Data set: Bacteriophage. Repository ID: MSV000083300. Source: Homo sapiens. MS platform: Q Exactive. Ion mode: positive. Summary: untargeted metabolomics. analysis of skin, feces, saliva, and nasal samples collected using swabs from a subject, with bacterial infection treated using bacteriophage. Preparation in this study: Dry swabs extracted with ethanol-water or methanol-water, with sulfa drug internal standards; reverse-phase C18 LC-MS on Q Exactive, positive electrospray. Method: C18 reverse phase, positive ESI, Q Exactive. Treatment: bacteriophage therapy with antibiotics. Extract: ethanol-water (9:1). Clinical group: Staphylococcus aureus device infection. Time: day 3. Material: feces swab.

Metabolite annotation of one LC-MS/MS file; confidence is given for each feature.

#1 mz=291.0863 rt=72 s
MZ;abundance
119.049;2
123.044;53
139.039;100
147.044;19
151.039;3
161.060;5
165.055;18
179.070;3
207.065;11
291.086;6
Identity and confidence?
Fragment formulas: 147.044 C9H7O2+, 139.039 C7H7O3+, 123.044 C7H7O2+. [M+H]+, C15H14O6, Oc1cc(O)c2c(c1)OC(c1ccc(O)c(O)c1)C(O)C2, epicatechin [level 2] The spectrum does not separate it from 3`,4,4`,5,7-Pentahydroxyflavan (Oc1cc(O)c2c(c1)OC(c1ccc(O)c(O)c1)CC2O).

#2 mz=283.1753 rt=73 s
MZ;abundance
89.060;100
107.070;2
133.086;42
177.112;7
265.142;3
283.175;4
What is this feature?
[M+H]+, C12H26O7, OCCOCCOCCOCCOCCOCCO, Hexaethylene glycol [level 2]

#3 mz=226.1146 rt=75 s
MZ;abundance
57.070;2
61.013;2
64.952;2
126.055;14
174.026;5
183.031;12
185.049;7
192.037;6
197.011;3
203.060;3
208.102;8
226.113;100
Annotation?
Unknown.

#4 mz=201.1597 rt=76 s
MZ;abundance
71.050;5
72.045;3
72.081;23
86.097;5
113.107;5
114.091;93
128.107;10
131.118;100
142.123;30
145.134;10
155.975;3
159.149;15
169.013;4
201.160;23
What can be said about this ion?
Likely formula C10H20N2O2 ([M+H]+, ion C10H21N2O2+). (p = 0.98)

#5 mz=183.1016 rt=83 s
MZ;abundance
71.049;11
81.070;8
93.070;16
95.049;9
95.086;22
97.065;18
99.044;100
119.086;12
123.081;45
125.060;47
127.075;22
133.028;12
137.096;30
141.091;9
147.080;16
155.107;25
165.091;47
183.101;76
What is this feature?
Assigned ions: 165.091 C10H13O2+, 125.060 C7H9O2+, 99.044 C5H7O2+. Ion formula C10H15O3+; adduct and structure open. (p = 1.00)

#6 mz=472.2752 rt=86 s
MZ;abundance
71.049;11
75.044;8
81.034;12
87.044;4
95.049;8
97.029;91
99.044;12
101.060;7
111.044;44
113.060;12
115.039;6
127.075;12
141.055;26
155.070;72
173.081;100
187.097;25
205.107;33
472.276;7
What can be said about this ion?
Ion formula C20H42NO11+; adduct and structure open. (p = 0.96)

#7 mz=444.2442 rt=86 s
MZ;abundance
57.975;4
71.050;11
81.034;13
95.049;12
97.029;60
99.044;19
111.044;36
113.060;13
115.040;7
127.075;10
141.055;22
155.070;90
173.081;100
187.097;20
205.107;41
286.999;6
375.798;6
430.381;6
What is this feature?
Assigned ions: 205.107 C9H17O5+, 173.081 C8H13O4+, 155.070 C8H11O3+, 97.029 C5H5O2+. Likely formula C18H34O11 ([M+NH4]+, ion C18H38NO11+). (p = 0.94).
Possible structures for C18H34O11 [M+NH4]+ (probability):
  COCC1OC(OC2C(COC)OC(O)C(OC)C2OC)C(OC)C(OC)C1O (0.27)
  COCC1OC(OC2C(CO)OC(O)C(OC)C2OC)C(OC)C(OC)C1OC (0.06)
  not listed (0.67)

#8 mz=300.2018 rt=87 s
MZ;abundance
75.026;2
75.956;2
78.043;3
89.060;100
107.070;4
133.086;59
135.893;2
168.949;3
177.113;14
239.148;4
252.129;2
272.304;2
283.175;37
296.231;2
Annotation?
Best structure, with high confidence: Hexaethylene glycol, OCCOCCOCCOCCOCCOCCO (C12H26O7, [M+NH4]+). (p = 0.93).
Possible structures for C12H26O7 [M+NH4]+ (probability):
  Hexaethylene glycol, OCCOCCOCCOCCOCCOCCO (0.93)
  not listed (0.07)

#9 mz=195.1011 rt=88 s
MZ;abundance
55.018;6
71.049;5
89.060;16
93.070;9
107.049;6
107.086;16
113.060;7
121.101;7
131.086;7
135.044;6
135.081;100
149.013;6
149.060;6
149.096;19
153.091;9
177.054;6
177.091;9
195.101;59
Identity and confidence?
Level 4: C11H15O3+.

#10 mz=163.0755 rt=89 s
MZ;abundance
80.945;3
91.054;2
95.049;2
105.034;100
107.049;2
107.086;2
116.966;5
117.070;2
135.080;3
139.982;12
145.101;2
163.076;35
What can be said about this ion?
Ion formula C10H11O2+; adduct and structure open. (p = 1.00)

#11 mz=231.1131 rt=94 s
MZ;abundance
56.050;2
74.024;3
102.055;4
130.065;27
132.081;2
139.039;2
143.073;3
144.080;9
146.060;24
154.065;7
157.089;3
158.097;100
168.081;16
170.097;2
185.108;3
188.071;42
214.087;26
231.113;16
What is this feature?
Assigned ions: 214.087 C13H12NO2+, 188.071 C11H10NO2+, 168.081 C12H10N+, 158.097 C11H12N+, 146.060 C9H8NO+, 130.065 C9H8N+. [M+H]+ of Tetrahydroharman-3-carboxylic acid (C13H14N2O2); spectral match. CC1NC(C(=O)O)Cc2c1[nH]c1ccccc21

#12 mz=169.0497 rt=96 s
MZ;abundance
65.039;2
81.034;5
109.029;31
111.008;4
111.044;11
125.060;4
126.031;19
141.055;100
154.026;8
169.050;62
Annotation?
Assigned ions: 141.055 C7H9O3+, 111.044 C6H7O2+, 109.029 C6H5O2+, 81.034 C5H5O+. Ion formula C8H9O4+; adduct and structure open. (p = 1.00)
